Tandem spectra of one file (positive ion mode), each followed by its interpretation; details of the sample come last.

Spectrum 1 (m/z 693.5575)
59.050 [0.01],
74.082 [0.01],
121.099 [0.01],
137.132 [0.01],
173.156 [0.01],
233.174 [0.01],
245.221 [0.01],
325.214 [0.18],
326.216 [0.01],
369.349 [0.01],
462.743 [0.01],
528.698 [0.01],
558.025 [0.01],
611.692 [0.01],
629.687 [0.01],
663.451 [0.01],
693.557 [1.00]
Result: Not annotated.

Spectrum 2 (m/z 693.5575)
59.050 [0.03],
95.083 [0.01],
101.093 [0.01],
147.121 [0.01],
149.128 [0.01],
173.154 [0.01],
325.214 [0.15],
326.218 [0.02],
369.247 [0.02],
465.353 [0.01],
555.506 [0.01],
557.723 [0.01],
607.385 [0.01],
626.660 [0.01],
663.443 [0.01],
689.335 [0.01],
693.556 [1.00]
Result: No annotation.

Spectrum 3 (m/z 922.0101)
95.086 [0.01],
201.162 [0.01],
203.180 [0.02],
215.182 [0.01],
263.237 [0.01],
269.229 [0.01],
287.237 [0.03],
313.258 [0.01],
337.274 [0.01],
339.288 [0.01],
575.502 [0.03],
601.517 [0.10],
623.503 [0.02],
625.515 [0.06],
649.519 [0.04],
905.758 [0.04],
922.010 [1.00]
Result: Unknown.

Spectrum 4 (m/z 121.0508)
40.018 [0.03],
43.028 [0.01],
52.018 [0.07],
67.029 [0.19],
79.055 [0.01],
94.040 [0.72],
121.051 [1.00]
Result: [M+H]+ of Purine (C5H4N4); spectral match. n1c[nH]c2ncncc12. Class: Organoheterocyclic compounds / Imidazopyrimidines. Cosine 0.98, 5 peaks.
Fragment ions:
40.018 C2H2N+ (C3H3N3 lost)
52.018 C3H2N+ (C2H3N3 lost)
67.029 C3H3N2+ (C2H2N2 lost)
94.040 C4H4N3+ (HCN lost)
121.051 C5H5N4+ precursor

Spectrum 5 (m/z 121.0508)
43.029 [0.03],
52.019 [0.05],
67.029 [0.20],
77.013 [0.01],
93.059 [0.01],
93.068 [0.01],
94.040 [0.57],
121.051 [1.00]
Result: Purine, C5H4N4, [M+H]+, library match (level 2). SMILES c1ncc2nc[nH]c2n1. Compound class: Imidazopyrimidines. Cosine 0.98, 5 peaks.
Fragment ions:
52.019 C3H2N+ (C2H3N3 lost)
67.029 C3H3N2+ (C2H2N2 lost)
77.013 C4HN2+ (CH4N2 lost)
94.040 C4H4N3+ (HCN lost)
121.051 C5H5N4+ precursor

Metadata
Sample origin: Homo sapiens
Mass spectrometer: 6545 Q-TOF LC/MS
Run details: dose: 05 uL injection
Dataset: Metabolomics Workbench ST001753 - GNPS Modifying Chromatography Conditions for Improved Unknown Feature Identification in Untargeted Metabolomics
Keywords: GNPS
Accession: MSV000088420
